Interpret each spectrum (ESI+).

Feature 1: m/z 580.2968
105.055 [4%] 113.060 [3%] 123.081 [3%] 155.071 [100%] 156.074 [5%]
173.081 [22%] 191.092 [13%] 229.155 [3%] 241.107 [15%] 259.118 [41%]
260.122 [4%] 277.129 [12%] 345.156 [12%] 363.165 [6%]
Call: Ion C26H46NO13+, likely [M+NH4]+ of C26H42O13; structure open. Likely class: Carboxylic acids and derivatives. (p = 0.96). Retention time: 317 s.
Peak formulas, by exact mass: 363.165: C16H27O9+; 345.156: C16H25O8+; 277.129: C12H21O7+; 259.118: C12H19O6+; 241.107: C12H17O5+; 191.092: C8H15O5+; 173.081: C8H13O4+; 155.071: C8H11O3+; 105.055: C4H9O3+
Ranked candidates for C26H42O13 [M+NH4]+: CCOC(=O)CC(C)OC(=O)CC(C)OC(=O)CC(C)OC(=O)CC(C)OC(=O)CC(C)OC(=O)CC(C)O (in silico) (0.13); something else (0.87)

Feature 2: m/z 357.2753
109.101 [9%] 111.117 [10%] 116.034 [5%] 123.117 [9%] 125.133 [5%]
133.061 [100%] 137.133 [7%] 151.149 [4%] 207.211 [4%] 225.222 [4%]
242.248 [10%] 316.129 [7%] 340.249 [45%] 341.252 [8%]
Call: Ion C19H37N2O4+, likely [M+H]+ of C19H36N2O4; structure open. Likely class: Carboxylic acids and derivatives. (p = 0.99). Retention time: 438 s.
Peak formulas, by exact mass: 340.249: C19H34NO4+ (loss of NH3); 242.248: C15H32NO+ (loss of C4H5NO3); 225.222: C15H29O+ (loss of C4H8N2O3); 207.211: C15H27+ (loss of C4H10N2O4); 137.133: C10H17+; 133.061: C4H9N2O3+; 125.133: C9H17+; 123.117: C9H15+; 116.034: C4H6NO3+; 111.117: C8H15+; 109.101: C8H13+

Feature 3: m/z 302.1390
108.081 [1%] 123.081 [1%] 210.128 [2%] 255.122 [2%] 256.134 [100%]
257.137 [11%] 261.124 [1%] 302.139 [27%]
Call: Ion C17H20NO4+, likely [M+H]+ of C17H19NO4; structure open. (p = 0.97). Retention time: 317 s.
Peak formulas, by exact mass: 302.139: precursor; 256.134: C16H18NO2+ (loss of CH2O2)
Ranked candidates for C17H19NO4 [M+H]+: O=C(O)C(Cc1ccccc1)N1C(=O)C2CCCCC2C1=O (0.06); CC1=C(CC(=O)O)C(c2ccccc2)C(CC(=O)O)=C(C)N1 (0.05); something else (0.89)

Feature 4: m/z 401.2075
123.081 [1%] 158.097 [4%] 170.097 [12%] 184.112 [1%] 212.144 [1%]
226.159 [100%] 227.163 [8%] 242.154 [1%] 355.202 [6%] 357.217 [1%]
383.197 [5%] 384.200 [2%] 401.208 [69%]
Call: Ion formula probably C22H29N2O5+. Likely class: Carboxylic acids and derivatives. (p = 0.69). Retention time: 374 s.
Peak formulas, by exact mass: 401.208: precursor; 383.197: C22H27N2O4+ (loss of H2O); 355.202: C21H27N2O3+ (loss of CH2O2); 226.159: C16H20N+ (loss of C6H9NO5); 170.097: C12H12N+

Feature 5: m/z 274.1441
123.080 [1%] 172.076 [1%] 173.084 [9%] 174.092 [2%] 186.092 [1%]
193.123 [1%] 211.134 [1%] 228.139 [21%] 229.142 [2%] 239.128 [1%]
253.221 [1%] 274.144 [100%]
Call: Ion C16H20NO3+, likely [M+H]+ of C16H19NO3; structure open. (p = 0.92). Retention time: 326 s.
Peak formulas, by exact mass: 274.144: precursor; 228.139: C15H18NO+ (loss of CH2O2); 174.092: C11H12NO+ (loss of C5H8O2); 173.084: C11H11NO+•

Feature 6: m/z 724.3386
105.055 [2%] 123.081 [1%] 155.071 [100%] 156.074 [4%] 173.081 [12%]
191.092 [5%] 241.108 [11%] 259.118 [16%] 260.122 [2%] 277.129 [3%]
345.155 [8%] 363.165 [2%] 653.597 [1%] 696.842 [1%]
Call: Ion C32H54NO17+, likely [M+NH4]+ of C32H50O17; structure open. Likely class: Carboxylic acids and derivatives. (p = 0.98). Retention time: 377 s.
Peak formulas, by exact mass: 345.155: C16H25O8+; 259.118: C12H19O6+; 241.108: C12H17O5+; 191.092: C8H15O5+; 173.081: C8H13O4+; 155.071: C8H11O3+
Ranked candidates for C32H50O17 [M+NH4]+: CC(O)CC(=O)OC(C)CC(=O)OC(C)CC(=O)OC(C)CC(=O)OC(C)CC(=O)OC(C)CC(=O)OC(C)CC(=O)OC(C)CC(=O)O (in silico) (0.24); something else (0.76)

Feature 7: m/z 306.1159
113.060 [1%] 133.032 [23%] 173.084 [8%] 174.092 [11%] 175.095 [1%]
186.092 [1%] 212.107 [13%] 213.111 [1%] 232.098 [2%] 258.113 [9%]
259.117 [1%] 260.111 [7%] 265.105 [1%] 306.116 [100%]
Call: Ion C16H20NO3S+, likely [M+H]+ of C16H19NO3S; structure open. Likely class: Carboxylic acids and derivatives. (p = 0.84). Retention time: 318 s.
Peak formulas, by exact mass: 306.116: precursor; 260.111: C15H18NOS+ (loss of CH2O2); 258.113: C15H16NO3+ (loss of CH4S); 232.098: C13H14NO3+ (loss of C3H6S); 212.107: C14H14NO+ (loss of C2H6O2S); 186.092: C12H12NO+ (loss of C4H8O2S); 174.092: C11H12NO+ (loss of C5H8O2S); 173.084: C11H11NO+•; 133.032: C5H9O2S+ (loss of C11H11NO); 113.060: C6H9O2+ (loss of C10H11NOS)

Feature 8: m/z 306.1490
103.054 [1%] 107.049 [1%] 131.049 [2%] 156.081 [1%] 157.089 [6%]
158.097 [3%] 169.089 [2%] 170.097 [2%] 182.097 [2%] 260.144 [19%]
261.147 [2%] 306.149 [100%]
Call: Ion C20H20NO2+, likely [M+H]+ of C20H19NO2; structure open. (p = 0.98). Retention time: 424 s.
Peak formulas, by exact mass: 306.149: precursor; 260.144: C19H18N+ (loss of CH2O2); 182.097: C13H12N+ (loss of C7H8O2); 170.097: C12H12N+ (loss of C8H8O2); 158.097: C11H12N+ (loss of C9H8O2); 157.089: C11H11N+•; 156.081: C11H10N+ (loss of C9H10O2); 131.049: C9H7O+ (loss of C11H13NO); 103.054: C8H7+
Ranked candidates for C20H19NO2 [M+H]+: 2-(2-methyl-5-phenylpyrrol-1-yl)-3-phenylpropanoic acid, Cc1ccc(-c2ccccc2)n1C(Cc1ccccc1)C(=O)O (0.45); something else (0.55)

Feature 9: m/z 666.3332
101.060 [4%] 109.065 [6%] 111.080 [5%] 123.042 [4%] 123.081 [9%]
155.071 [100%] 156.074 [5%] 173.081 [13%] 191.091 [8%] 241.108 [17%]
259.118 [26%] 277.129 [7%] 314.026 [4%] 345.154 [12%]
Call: Ion C30H52NO15+, likely [M+NH4]+ of C30H48O15; structure open. Likely class: Carboxylic acids and derivatives. (p = 0.95). Retention time: 349 s.
Peak formulas, by exact mass: 345.154: C16H25O8+; 277.129: C12H21O7+; 259.118: C12H19O6+; 241.108: C12H17O5+; 191.091: C8H15O5+; 173.081: C8H13O4+; 155.071: C8H11O3+; 123.081: C8H11O+; 111.080: C7H11O+; 109.065: C7H9O+
Ranked candidates for C30H48O15 [M+NH4]+: CCOC(=O)CC(C)OC(=O)CC(C)OC(=O)CC(C)OC(=O)CC(C)OC(=O)CC(C)OC(=O)CC(C)OC(=O)CC(C)O (in silico) (0.11); something else (0.89)

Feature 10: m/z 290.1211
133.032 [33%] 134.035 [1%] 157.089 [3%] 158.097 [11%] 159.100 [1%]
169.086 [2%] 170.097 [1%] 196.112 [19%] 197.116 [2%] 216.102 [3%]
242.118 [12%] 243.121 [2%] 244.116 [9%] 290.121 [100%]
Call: Ion C16H20NO2S+, likely [M+H]+ of C16H19NO2S; structure open. (p = 0.98). Retention time: 406 s.
Peak formulas, by exact mass: 290.121: precursor; 244.116: C15H18NS+ (loss of CH2O2); 242.118: C15H16NO2+ (loss of CH4S); 216.102: C13H14NO2+ (loss of C3H6S); 196.112: C14H14N+ (loss of C2H6O2S); 170.097: C12H12N+ (loss of C4H8O2S); 158.097: C11H12N+ (loss of C5H8O2S); 133.032: C5H9O2S+ (loss of C11H11N)

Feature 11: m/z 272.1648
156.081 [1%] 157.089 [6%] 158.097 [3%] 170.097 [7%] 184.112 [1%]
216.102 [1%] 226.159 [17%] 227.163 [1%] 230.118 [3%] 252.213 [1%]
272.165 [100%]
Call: Ion C17H22NO2+, likely [M+H]+ of C17H21NO2; structure open. (p = 0.96). Retention time: 434 s.
Peak formulas, by exact mass: 272.165: precursor; 230.118: C14H16NO2+ (loss of C3H6); 226.159: C16H20N+ (loss of CH2O2); 216.102: C13H14NO2+ (loss of C4H8); 184.112: C13H14N+ (loss of C4H8O2); 170.097: C12H12N+ (loss of C5H10O2); 158.097: C11H12N+ (loss of C6H10O2); 157.089: C11H11N+•

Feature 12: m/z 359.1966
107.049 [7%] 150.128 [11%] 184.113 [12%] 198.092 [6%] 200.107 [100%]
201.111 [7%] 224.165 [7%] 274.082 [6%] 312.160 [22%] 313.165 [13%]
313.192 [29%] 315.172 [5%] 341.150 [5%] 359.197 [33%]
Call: Composition C20H27N2O4+; not identified further. Likely class: Carboxylic acids and derivatives. (p = 1.00). Retention time: 305 s.
Peak formulas, by exact mass: 359.197: precursor; 315.172: C18H23N2O3+ (loss of C2H4O); 313.192: C19H25N2O2+ (loss of CH2O2); 312.160: C19H22NO3+ (loss of CH5NO); 224.165: C13H22NO2+ (loss of C7H5NO2); 200.107: C13H14NO+ (loss of C7H13NO3); 198.092: C13H12NO+ (loss of C7H15NO3); 184.113: C13H14N+ (loss of C7H13NO4); 150.128: C10H16N+; 107.049: C7H7O+

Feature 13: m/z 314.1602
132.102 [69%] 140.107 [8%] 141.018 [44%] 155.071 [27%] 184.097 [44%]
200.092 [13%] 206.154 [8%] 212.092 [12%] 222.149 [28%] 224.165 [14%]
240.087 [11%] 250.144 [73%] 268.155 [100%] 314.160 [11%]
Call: Ion C15H24NO6+, likely [M+H]+ of C15H23NO6; structure open. Likely class: Carboxylic acids and derivatives. (p = 0.99). Retention time: 341 s.
Peak formulas, by exact mass: 314.160: precursor; 268.155: C14H22NO4+ (loss of CH2O2); 250.144: C14H20NO3+ (loss of CH2O2 + H2O); 240.087: C11H14NO5+ (loss of C4H10O); 224.165: C13H22NO2+ (loss of C2H2O4); 222.149: C13H20NO2+ (loss of C2H4O4); 212.092: C10H14NO4+ (loss of C5H10O2); 206.154: C13H20NO+ (loss of C2H4O5); 200.092: C9H14NO4+ (loss of C6H10O2); 184.097: C9H14NO3+ (loss of C6H10O3); 155.071: C8H11O3+ (loss of C7H13NO3); 141.018: C6H5O4+ (loss of C9H19NO2); 140.107: C8H14NO+ (loss of C7H10O5); 132.102: C6H14NO2+ (loss of C9H10O4)

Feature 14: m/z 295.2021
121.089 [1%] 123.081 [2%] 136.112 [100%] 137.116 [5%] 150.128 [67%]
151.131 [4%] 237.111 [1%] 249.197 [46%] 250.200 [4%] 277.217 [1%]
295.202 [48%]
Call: Composition C16H27N2O3+; not identified further. (p = 1.00). Retention time: 318 s.
Peak formulas, by exact mass: 295.202: precursor; 249.197: C15H25N2O+ (loss of CH2O2); 150.128: C10H16N+ (loss of C6H11NO3); 136.112: C9H14N+ (loss of C7H13NO3)

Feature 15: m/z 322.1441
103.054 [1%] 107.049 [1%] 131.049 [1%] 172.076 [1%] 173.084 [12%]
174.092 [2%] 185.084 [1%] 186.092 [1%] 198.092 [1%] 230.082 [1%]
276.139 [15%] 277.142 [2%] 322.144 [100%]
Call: Ion C20H20NO3+, likely [M+H]+ of C20H19NO3; structure open. (p = 0.96). Retention time: 351 s.
Peak formulas, by exact mass: 322.144: precursor; 276.139: C19H18NO+ (loss of CH2O2); 230.082: C13H12NO3+ (loss of C7H8); 198.092: C13H12NO+ (loss of C7H8O2); 186.092: C12H12NO+ (loss of C8H8O2); 174.092: C11H12NO+ (loss of C9H8O2); 173.084: C11H11NO+•; 172.076: C11H10NO+ (loss of C9H10O2); 131.049: C9H7O+ (loss of C11H13NO2); 103.054: C8H7+

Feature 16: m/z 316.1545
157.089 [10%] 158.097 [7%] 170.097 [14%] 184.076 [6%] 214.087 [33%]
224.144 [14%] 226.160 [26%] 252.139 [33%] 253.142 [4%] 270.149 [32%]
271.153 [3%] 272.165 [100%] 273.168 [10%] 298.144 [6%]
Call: Ion C18H22NO4+, likely [M+H]+ of C18H21NO4; structure open. (p = 0.97). Retention time: 381 s.
Peak formulas, by exact mass: 298.144: C18H20NO3+ (loss of H2O); 272.165: C17H22NO2+ (loss of CO2); 270.149: C17H20NO2+ (loss of CH2O2); 252.139: C17H18NO+ (loss of CH2O2 + H2O); 226.160: C16H20N+ (loss of C2H2O4); 224.144: C16H18N+ (loss of C2H4O4); 214.087: C13H12NO2+ (loss of C5H10O2); 184.076: C12H10NO+ (loss of C6H12O3); 170.097: C12H12N+ (loss of C6H10O4); 158.097: C11H12N+ (loss of C7H10O4); 157.089: C11H11N+•

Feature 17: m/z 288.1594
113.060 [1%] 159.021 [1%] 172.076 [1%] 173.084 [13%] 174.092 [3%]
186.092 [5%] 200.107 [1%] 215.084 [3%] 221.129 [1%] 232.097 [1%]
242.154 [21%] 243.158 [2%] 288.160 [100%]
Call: Ion C17H22NO3+, likely [M+H]+ of C17H21NO3; structure open. (p = 0.99). Retention time: 353 s.
Peak formulas, by exact mass: 288.160: precursor; 242.154: C16H20NO+ (loss of CH2O2); 186.092: C12H12NO+ (loss of C5H10O2); 174.092: C11H12NO+ (loss of C6H10O2); 173.084: C11H11NO+•

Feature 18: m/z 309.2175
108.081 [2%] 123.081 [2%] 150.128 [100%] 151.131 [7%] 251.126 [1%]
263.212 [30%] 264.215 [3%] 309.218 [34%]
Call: Composition C17H29N2O3+; not identified further. Likely class: Carboxylic acids and derivatives. (p = 0.98). Retention time: 352 s.
Peak formulas, by exact mass: 309.218: precursor; 263.212: C16H27N2O+ (loss of CH2O2); 150.128: C10H16N+ (loss of C7H13NO3)

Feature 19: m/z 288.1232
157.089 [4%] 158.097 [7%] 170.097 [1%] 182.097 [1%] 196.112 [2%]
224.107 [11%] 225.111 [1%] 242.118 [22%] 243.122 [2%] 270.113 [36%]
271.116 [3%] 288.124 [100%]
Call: Ion C16H18NO4+, likely [M+H]+ of C16H17NO4; structure open. Likely class: Carboxylic acids and derivatives. (p = 0.97). Retention time: 305 s.
Peak formulas, by exact mass: 288.124: precursor; 270.113: C16H16NO3+ (loss of H2O); 242.118: C15H16NO2+ (loss of CH2O2); 224.107: C15H14NO+ (loss of CH2O2 + H2O); 196.112: C14H14N+ (loss of C2H4O4); 158.097: C11H12N+ (loss of C5H6O4); 157.089: C11H11N+•
Ranked candidates for C16H17NO4 [M+H]+: CN(c1ccc2ccccc2c1)C(CCC(=O)O)C(=O)O (in silico) (0.11); O=C(O)CCC1(C(=O)O)CCn2c(cc3ccccc32)C1 (0.05); something else (0.84)

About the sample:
Source: Bacillus sp. YR335
Acquired on: Q Exactive
Study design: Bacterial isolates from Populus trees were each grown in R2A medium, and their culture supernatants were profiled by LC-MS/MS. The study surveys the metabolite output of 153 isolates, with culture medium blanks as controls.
Medium: R2A
Extract: methanol-water (1:1)
Method: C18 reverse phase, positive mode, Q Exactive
Material: culture supernatant
Strain: Bacillus sp. YR335
Dataset: Populus trees 153 microbial isolates
